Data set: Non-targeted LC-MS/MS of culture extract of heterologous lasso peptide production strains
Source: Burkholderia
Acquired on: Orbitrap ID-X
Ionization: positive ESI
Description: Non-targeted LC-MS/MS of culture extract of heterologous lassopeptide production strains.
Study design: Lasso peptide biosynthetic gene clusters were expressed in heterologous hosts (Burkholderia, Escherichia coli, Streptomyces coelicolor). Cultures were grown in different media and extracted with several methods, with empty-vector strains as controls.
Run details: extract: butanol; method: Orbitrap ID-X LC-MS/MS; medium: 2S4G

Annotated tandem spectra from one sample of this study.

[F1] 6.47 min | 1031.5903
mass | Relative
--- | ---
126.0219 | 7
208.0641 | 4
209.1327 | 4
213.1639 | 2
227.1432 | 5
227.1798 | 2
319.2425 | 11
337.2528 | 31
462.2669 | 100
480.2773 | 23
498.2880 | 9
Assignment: The ion is C52H91N2O14S2+.
Ranked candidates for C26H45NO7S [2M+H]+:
Taurocholic acid, CC(CCC(=O)NCCS(=O)(=O)O)C1CCC2C3C(O)CC4CC(O)CCC4(C)C3CC(O)C12C (0.30)
something else (0.70)
Annotated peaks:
462.2669 C26H40NO4S+
227.1432 C16H19O+
208.0641 C7H14NO4S+
126.0219 C2H8NO3S+

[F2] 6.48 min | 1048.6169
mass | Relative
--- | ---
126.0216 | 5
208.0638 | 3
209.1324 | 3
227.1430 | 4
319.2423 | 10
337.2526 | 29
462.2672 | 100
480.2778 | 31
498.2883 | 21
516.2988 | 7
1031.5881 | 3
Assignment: The ion is C52H94N3O14S2+. This ion alone may not settle the call.
Annotated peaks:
516.2988 C26H46NO7S+
498.2883 C26H44NO6S+
480.2778 C26H42NO5S+
227.1430 C16H19O+
126.0216 C2H8NO3S+

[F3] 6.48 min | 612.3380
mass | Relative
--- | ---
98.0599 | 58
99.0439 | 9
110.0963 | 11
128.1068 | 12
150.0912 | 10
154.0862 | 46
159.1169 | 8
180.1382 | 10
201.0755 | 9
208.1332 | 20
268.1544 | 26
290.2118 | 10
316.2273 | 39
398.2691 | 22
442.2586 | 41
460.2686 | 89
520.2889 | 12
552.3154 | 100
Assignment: The ion is C31H50NO11+.
Annotated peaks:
552.3154 C29H46NO9+ loss of C2H4O2
520.2889 C28H42NO8+ loss of C3H8O3
460.2686 C26H38NO6+ loss of C5H12O5
398.2691 C25H36NO3+
316.2273 C20H30NO2+
290.2118 C18H28NO2+
268.1544 C14H22NO4+
208.1332 C12H18NO2+
201.0755 C9H13O5+
180.1382 C11H18NO+
159.1169 C12H15+
154.0862 C8H12NO2+
150.0912 C9H12NO+
128.1068 C7H14NO+
110.0963 C7H12N+
99.0439 C5H7O2+
98.0599 C5H8NO+

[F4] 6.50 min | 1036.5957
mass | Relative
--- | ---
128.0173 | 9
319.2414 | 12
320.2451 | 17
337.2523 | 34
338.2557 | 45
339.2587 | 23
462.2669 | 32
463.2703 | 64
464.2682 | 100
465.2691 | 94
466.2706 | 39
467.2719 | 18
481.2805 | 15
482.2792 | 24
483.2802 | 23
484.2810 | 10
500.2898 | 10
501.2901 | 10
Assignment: Unknown.

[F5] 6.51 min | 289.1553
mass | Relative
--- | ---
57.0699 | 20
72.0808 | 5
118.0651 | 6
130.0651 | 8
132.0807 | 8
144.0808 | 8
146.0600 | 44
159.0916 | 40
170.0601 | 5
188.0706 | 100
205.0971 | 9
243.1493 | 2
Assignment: [M+H]+ of Trp-C5:0 (C16H20N2O3); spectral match. C(C)CCC(=O)NC(Cc1c[nH]c2ccccc12)C(=O)O.
Annotated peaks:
205.0971 C11H13N2O2+ (*NC(Cc1c[nH]c2ccccc12)C(=O)O)
188.0706 C11H10NO2+ (*C(Cc1c[nH]c2ccccc12)C(=O)O)
170.0601 C11H8NO+ loss of C5H13NO2
159.0916 C10H11N2+ tryptophan immonium
146.0600 C9H8NO+ loss of C7H13NO2
144.0808 C10H10N+ loss of C6H11NO3
132.0807 C9H10N+ (*Cc1c[nH]c2ccccc12)
130.0651 C9H8N+ indolylmethyl (quinolinium)
118.0651 C8H8N+ (*c1c[nH]c2ccccc12)
57.0699 C4H9+ (*CCCC)

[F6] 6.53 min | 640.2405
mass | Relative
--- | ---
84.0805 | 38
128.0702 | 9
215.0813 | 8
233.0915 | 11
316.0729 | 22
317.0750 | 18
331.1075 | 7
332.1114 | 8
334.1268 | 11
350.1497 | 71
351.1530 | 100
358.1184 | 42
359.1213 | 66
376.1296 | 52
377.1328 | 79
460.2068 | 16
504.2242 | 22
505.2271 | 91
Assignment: Unassigned.

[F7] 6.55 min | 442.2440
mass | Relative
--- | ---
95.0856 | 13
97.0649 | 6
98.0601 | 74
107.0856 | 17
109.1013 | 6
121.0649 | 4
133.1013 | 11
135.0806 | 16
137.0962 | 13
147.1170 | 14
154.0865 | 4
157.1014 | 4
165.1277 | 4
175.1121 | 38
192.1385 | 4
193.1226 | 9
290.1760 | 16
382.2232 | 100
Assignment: The ion is C22H36NO8+.
Annotated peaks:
382.2232 C20H32NO6+ loss of C2H4O2
290.1760 C17H24NO3+ loss of C5H12O5
193.1226 C12H17O2+
192.1385 C12H18NO+
175.1121 C12H15O+
154.0865 C8H12NO2+
147.1170 C11H15+
137.0962 C9H13O+
135.0806 C9H11O+
133.1013 C10H13+
121.0649 C8H9O+
109.1013 C8H13+
107.0856 C8H11+
98.0601 C5H8NO+
97.0649 C6H9O+
95.0856 C7H11+

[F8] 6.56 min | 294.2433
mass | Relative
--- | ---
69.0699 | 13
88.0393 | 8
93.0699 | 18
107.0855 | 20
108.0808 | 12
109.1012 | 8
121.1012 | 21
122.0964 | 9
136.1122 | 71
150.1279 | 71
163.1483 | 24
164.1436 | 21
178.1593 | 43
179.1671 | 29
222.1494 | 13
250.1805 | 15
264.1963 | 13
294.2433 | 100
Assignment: Likely formula C18H31NO2 ([M+H]+, ion C18H32NO2+).
Annotated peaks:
294.2433 C18H32NO2+ precursor
264.1963 C16H26NO2+ loss of C2H6
250.1805 C15H24NO2+ loss of C3H8
222.1494 C13H20NO2+ loss of C5H12
178.1593 C12H20N+ loss of C6H12O2
164.1436 C11H18N+ loss of C7H14O2
163.1483 C12H19+ loss of C6H13NO2
150.1279 C10H16N+ loss of C8H16O2
136.1122 C9H14N+ loss of C9H18O2
122.0964 C8H12N+ loss of C10H20O2
121.1012 C9H13+ loss of C9H19NO2
109.1012 C8H13+ loss of C10H19NO2
108.0808 C7H10N+ loss of C11H22O2
107.0855 C8H11+ loss of C10H21NO2
93.0699 C7H9+
88.0393 C3H6NO2+
69.0699 C5H9+

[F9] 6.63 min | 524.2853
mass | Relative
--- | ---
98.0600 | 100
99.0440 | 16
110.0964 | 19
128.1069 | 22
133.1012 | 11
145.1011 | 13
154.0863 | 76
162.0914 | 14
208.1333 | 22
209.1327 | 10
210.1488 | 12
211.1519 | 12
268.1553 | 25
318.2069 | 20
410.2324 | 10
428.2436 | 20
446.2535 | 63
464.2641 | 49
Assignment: Likely formula C27H41NO9 ([M+H]+, ion C27H42NO9+).
Ranked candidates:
CC(=O)OC(C)C=CC(=O)NC1CC(C)C(CC=C(C)C=CC2OC(C)(O)C(O)C3(CO3)C2O)OC1C as [M+H]+ (0.18)
CC(=O)OC(C)C=CC(=O)NC1CC(C)C(CC=C(C)C=CC2OC(C)(O)C(O)C(O)(CO)C2O)OC1C as [M+H-H2O]+ (0.09)
something else (0.73)
Annotated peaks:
464.2641 C25H38NO7+ loss of C2H4O2
446.2535 C25H36NO6+ loss of C2H6O3
428.2436 C25H34NO5+ loss of C2H8O4
410.2324 C25H32NO4+ loss of C2H10O5
318.2069 C19H28NO3+
268.1553 C14H22NO4+
210.1488 C12H20NO2+
209.1327 C16H17+
208.1333 C12H18NO2+
162.0914 C10H12NO+
154.0863 C8H12NO2+
145.1011 C11H13+
133.1012 C10H13+
128.1069 C7H14NO+
110.0964 C7H12N+
99.0440 C5H7O2+
98.0600 C5H8NO+

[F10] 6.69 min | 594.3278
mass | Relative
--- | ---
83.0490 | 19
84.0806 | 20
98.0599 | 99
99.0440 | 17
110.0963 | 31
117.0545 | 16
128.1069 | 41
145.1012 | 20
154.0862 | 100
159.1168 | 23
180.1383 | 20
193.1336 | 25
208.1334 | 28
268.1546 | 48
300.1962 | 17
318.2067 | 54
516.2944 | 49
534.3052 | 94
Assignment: The ion is C31H48NO10+.
Annotated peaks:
534.3052 C29H44NO8+ loss of C2H4O2
516.2944 C29H42NO7+ loss of C2H6O3
318.2067 C19H28NO3+
300.1962 C19H26NO2+
268.1546 C14H22NO4+
208.1334 C12H18NO2+
180.1383 C11H18NO+
159.1168 C12H15+
154.0862 C8H12NO2+
145.1012 C11H13+
128.1069 C7H14NO+
117.0545 C5H9O3+
110.0963 C7H12N+
99.0440 C5H7O2+
98.0599 C5H8NO+
84.0806 C5H10N+
83.0490 C5H7O+

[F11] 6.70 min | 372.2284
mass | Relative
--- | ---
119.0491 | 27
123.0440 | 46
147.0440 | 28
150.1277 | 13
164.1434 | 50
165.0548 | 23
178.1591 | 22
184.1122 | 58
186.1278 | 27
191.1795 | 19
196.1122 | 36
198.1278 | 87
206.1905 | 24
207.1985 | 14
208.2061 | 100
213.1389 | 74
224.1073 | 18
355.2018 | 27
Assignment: Tentative composition C21H30N3O3+.
Annotated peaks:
355.2018 C21H27N2O3+ loss of NH3
224.1073 C15H14NO+ loss of C6H16N2O2
213.1389 C14H17N2+ loss of C7H13NO3
208.2061 C14H26N+ loss of C7H4N2O3
206.1905 C14H24N+ loss of C7H6N2O3
198.1278 C14H16N+ loss of C7H14N2O3
196.1122 C14H14N+ loss of C7H16N2O3
191.1795 C14H23+ loss of C7H7N3O3
186.1278 C13H16N+ loss of C8H14N2O3
184.1122 C13H14N+ loss of C8H16N2O3
178.1591 C12H20N+ loss of C9H10N2O3
165.0548 C9H9O3+
164.1434 C11H18N+
150.1277 C10H16N+
147.0440 C9H7O2+
123.0440 C7H7O2+
119.0491 C8H7O+

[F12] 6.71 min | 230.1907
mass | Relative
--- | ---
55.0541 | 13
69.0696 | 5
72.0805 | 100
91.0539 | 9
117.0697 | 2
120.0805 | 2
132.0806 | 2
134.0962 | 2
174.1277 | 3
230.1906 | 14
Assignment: The ion is C16H24N+.
Annotated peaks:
230.1906 C16H24N+ precursor
91.0539 C7H7+ loss of C9H17N
72.0805 C4H10N+ loss of C12H14
69.0696 C5H9+ loss of C11H15N
55.0541 C4H7+ loss of C12H17N

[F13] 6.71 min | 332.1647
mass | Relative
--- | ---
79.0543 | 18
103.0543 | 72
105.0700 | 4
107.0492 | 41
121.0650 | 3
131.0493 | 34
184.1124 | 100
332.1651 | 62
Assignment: Likely formula C22H22NO2 ([M]+, ion C22H22NO2+). Class: Phenylpropanoic acids.
Annotated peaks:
332.1651 C22H22NO2+ precursor
184.1124 C13H14N+ loss of C9H8O2
131.0493 C9H7O+
107.0492 C7H7O+
105.0700 C8H9+
103.0543 C8H7+
79.0543 C6H7+

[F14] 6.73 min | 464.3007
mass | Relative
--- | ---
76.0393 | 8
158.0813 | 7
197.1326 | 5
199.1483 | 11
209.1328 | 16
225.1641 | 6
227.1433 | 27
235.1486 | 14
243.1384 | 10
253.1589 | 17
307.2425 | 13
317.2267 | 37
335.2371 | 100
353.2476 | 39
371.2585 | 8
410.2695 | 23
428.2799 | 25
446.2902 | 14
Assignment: The ion is C26H42NO6+. Class: Steroids and steroid derivatives.
Annotated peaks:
446.2902 C26H40NO5+ loss of H2O
428.2799 C26H38NO4+ loss of 2 H2O
410.2695 C26H36NO3+ loss of 3 H2O
371.2585 C24H35O3+ loss of C2H7NO3
353.2476 C24H33O2+ loss of C2H9NO4
335.2371 C24H31O+ loss of C2H11NO5
317.2267 C24H29+ loss of C2H13NO6
307.2425 C23H31+ loss of C3H11NO6
253.1589 C18H21O+
243.1384 C16H19O2+
235.1486 C18H19+
227.1433 C16H19O+
225.1641 C17H21+
209.1328 C16H17+
199.1483 C15H19+
197.1326 C15H17+
158.0813 C7H12NO3+
76.0393 C2H6NO2+

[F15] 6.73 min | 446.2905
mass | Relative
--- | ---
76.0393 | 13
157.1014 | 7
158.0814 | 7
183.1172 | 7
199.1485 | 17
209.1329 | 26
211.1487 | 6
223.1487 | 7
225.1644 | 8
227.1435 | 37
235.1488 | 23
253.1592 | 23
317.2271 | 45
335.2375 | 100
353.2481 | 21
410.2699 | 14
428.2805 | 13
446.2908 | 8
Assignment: The ion is C26H40NO5+.
Annotated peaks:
446.2908 C26H40NO5+ precursor
428.2805 C26H38NO4+ loss of H2O
410.2699 C26H36NO3+ loss of 2 H2O
353.2481 C24H33O2+ loss of C2H7NO3
335.2375 C24H31O+ loss of C2H9NO4
317.2271 C24H29+ loss of C2H11NO5
253.1592 C18H21O+ loss of C8H19NO4
235.1488 C18H19+
227.1435 C16H19O+
225.1644 C17H21+
223.1487 C17H19+
211.1487 C16H19+
209.1329 C16H17+
199.1485 C15H19+
183.1172 C14H15+
158.0814 C7H12NO3+
157.1014 C12H13+
76.0393 C2H6NO2+

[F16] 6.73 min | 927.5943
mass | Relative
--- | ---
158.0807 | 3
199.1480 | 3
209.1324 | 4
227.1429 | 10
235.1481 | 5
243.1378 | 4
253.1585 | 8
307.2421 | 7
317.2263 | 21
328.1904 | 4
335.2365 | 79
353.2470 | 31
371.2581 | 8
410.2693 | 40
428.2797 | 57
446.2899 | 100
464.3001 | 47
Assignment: The ion is C52H83N2O12+.
Annotated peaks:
464.3001 C26H42NO6+
446.2899 C26H40NO5+
428.2797 C26H38NO4+
410.2693 C26H36NO3+
371.2581 C24H35O3+
353.2470 C24H33O2+
335.2365 C24H31O+
317.2263 C24H29+
307.2421 C23H31+
253.1585 C18H21O+
235.1481 C18H19+
227.1429 C16H19O+
209.1324 C16H17+

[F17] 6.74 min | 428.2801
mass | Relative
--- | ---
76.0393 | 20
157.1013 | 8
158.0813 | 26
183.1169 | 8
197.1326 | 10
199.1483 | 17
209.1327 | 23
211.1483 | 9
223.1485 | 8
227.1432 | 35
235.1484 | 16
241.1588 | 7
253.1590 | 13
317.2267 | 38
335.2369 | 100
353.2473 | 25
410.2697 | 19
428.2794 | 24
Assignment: The ion is C26H38NO4+.
Annotated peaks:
428.2794 C26H38NO4+ precursor
410.2697 C26H36NO3+ loss of H2O
353.2473 C24H33O2+ loss of C2H5NO2
335.2369 C24H31O+ loss of C2H7NO3
317.2267 C24H29+ loss of C2H9NO4
253.1590 C18H21O+ loss of C8H17NO3
241.1588 C17H21O+ loss of C9H17NO3
235.1484 C18H19+ loss of C8H19NO4
227.1432 C16H19O+
223.1485 C17H19+
211.1483 C16H19+
209.1327 C16H17+
199.1483 C15H19+
197.1326 C15H17+
183.1169 C14H15+
158.0813 C7H12NO3+
157.1013 C12H13+
76.0393 C2H6NO2+

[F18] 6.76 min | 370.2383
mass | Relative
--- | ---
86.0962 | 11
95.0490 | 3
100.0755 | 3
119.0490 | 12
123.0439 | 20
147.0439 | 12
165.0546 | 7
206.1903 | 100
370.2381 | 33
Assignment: The ion is C23H32NO3+.
Annotated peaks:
370.2381 C23H32NO3+ precursor
206.1903 C14H24N+ loss of C9H8O3
165.0546 C9H9O3+
147.0439 C9H7O2+
123.0439 C7H7O2+
119.0490 C8H7O+
86.0962 C5H12N+

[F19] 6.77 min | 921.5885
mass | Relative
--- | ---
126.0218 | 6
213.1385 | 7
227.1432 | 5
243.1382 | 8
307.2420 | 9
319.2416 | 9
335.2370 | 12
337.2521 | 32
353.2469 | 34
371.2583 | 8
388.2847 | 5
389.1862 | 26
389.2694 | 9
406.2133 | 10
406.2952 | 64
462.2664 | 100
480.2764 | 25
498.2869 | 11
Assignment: Unknown.

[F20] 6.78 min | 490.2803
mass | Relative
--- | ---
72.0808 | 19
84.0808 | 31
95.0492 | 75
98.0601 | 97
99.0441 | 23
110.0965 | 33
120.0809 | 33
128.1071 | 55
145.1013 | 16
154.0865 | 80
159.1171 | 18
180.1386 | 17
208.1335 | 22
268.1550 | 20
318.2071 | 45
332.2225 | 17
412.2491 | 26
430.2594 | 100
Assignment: The ion is C27H40NO7+.
Annotated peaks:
430.2594 C25H36NO5+ loss of C2H4O2
412.2491 C25H34NO4+ loss of C2H6O3
332.2225 C20H30NO3+ loss of C7H10O4
318.2071 C19H28NO3+ loss of C8H12O4
268.1550 C14H22NO4+
208.1335 C12H18NO2+
180.1386 C11H18NO+
159.1171 C12H15+
154.0865 C8H12NO2+
145.1013 C11H13+
128.1071 C7H14NO+
120.0809 C8H10N+
110.0965 C7H12N+
99.0441 C5H7O2+
98.0601 C5H8NO+
95.0492 C6H7O+
84.0808 C5H10N+
72.0808 C4H10N+

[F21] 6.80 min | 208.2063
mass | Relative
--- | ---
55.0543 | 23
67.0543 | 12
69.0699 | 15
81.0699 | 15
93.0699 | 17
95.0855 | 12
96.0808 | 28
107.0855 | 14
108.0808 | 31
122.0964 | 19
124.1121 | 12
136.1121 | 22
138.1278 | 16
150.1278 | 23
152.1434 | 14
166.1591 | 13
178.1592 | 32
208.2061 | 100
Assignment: The ion is C14H26N+.
Annotated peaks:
208.2061 C14H26N+ precursor
178.1592 C12H20N+ loss of C2H6
166.1591 C11H20N+ loss of C3H6
152.1434 C10H18N+ loss of C4H8
150.1278 C10H16N+ loss of C4H10
138.1278 C9H16N+ loss of C5H10
136.1121 C9H14N+ loss of C5H12
124.1121 C8H14N+ loss of C6H12
122.0964 C8H12N+ loss of C6H14
108.0808 C7H10N+ loss of C7H16
107.0855 C8H11+ loss of C6H15N
96.0808 C6H10N+ loss of C8H16
95.0855 C7H11+ loss of C7H15N
93.0699 C7H9+ loss of C7H17N
81.0699 C6H9+ loss of C8H17N
69.0699 C5H9+ loss of C9H17N
67.0543 C5H7+ loss of C9H19N
55.0543 C4H7+ loss of C10H19N

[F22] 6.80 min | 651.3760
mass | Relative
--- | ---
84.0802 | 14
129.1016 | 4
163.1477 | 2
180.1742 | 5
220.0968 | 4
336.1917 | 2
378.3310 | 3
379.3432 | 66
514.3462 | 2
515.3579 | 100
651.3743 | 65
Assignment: Not annotated.

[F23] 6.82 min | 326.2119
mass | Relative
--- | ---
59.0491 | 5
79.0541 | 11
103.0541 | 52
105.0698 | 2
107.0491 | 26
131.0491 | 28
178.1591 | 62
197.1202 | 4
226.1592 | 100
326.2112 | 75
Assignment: The ion is C21H28NO2+.
Annotated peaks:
326.2112 C21H28NO2+ precursor
226.1592 C16H20N+ loss of C5H8O2
178.1591 C12H20N+ loss of C9H8O2
131.0491 C9H7O+ loss of C12H21NO
107.0491 C7H7O+
103.0541 C8H7+
79.0541 C6H7+
59.0491 C3H7O+

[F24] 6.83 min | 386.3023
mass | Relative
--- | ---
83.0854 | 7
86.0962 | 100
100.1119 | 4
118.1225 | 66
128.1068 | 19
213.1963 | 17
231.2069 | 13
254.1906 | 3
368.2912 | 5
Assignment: Likely formula C20H39N3O4 ([M+H]+, ion C20H40N3O4+).
Ranked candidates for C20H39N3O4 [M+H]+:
CCCCC(CO)NC(=O)C(CC(C)C)NC(=O)C(CC(C)C)NC(C)=O (0.08)
CC(=O)NC(CC(C)C)C(=O)NC(CC(C)C)C(=O)NC(CO)CC(C)C (in silico) (0.03)
something else (0.89)
Annotated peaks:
368.2912 C20H38N3O3+ loss of H2O
231.2069 C12H27N2O2+ loss of C8H13NO2
213.1963 C12H25N2O+ loss of C8H15NO3
128.1068 C7H14NO+
118.1225 C6H16NO+
100.1119 C6H14N+
86.0962 C5H12N+
83.0854 C6H11+

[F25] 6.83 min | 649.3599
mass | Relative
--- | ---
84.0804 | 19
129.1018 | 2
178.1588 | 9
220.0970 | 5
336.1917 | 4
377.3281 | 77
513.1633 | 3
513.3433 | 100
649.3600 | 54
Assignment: No annotation.

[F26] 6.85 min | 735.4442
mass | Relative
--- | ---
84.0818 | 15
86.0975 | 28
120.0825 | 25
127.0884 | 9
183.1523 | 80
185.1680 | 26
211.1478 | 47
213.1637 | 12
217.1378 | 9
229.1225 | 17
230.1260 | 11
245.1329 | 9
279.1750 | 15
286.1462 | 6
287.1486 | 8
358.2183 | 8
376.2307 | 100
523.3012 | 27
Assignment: No confident match or formula.

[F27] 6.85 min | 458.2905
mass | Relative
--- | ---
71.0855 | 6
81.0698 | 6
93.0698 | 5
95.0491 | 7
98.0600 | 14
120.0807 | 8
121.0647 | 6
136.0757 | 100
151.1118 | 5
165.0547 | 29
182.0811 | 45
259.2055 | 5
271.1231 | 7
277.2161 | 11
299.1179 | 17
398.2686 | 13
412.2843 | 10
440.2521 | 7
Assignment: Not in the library, but it fragments like FA 18:3 amide of tyrosine offset by +15.9949 = +O. That gives C27H39NO5 ([M+H]+). The link is tentative.
Annotated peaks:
412.2843 C26H38NO3+ loss of CH2O2
277.2161 C18H29O2+ loss of C9H11NO3
259.2055 C18H27O+ loss of C9H13NO4
182.0811 C9H12NO3+
165.0547 C9H9O3+
151.1118 C10H15O+
136.0757 C8H10NO+
121.0647 C8H9O+
120.0807 C8H10N+
95.0491 C6H7O+
93.0698 C7H9+
81.0698 C6H9+

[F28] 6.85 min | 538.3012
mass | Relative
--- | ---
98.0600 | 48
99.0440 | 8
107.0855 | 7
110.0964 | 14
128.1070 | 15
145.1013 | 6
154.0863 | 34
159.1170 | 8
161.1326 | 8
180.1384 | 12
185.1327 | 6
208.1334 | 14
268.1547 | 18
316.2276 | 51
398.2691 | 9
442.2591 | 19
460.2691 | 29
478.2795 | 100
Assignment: The ion is C28H44NO9+.
Annotated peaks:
478.2795 C26H40NO7+ loss of C2H4O2
460.2691 C26H38NO6+ loss of C2H6O3
442.2591 C26H36NO5+ loss of C2H8O4
398.2691 C25H36NO3+ loss of C3H8O6
316.2276 C20H30NO2+
268.1547 C14H22NO4+
208.1334 C12H18NO2+
185.1327 C14H17+
180.1384 C11H18NO+
161.1326 C12H17+
159.1170 C12H15+
154.0863 C8H12NO2+
145.1013 C11H13+
128.1070 C7H14NO+
110.0964 C7H12N+
107.0855 C8H11+
99.0440 C5H7O2+
98.0600 C5H8NO+

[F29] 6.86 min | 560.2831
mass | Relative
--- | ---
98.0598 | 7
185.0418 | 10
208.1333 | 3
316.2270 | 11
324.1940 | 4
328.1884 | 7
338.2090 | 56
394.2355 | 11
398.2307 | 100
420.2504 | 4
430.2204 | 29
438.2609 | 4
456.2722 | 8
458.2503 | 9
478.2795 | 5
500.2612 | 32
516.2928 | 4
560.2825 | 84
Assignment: Likely formula C28H43NO9 ([M+Na]+, ion C28H43NNaO9+).
Ranked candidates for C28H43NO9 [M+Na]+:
CC(=O)OC(C)C=CC(=O)NC1CC(C)C(CC=C(C)C=CC2CC(O)(CO)CC(CC(=O)O)O2)OC1C (in silico) (0.12)
CC(=O)OC(C)C=CC(=O)NC1CC(C)C(CC=C(C)C=CC2CC(C)(O)CC(O)(CC(=O)O)O2)OC1C (0.09)
COC(=O)CC1CC(O)C(O)C(C=CC(C)=CCC2OC(C)C(NC(=O)C=CC(C)OC(C)=O)CC2C)O1 (0.03)
something else (0.76)
Annotated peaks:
560.2825 C28H43NNaO9+ precursor
500.2612 C26H39NNaO7+ loss of C2H4O2
458.2503 C24H37NNaO6+ loss of C4H6O3
456.2722 C25H39NNaO5+ loss of C3H4O4
438.2609 C25H37NNaO4+ loss of C3H6O5
430.2204 C22H33NNaO6+ loss of C6H10O3
398.2307 C22H33NNaO4+ loss of C6H10O5
394.2355 C23H33NNaO3+ loss of C5H10O6
338.2090 C20H29NNaO2+
328.1884 C18H27NNaO3+
324.1940 C19H27NNaO2+
316.2270 C20H30NO2+
185.0418 C6H10NaO5+
98.0598 C5H8NO+
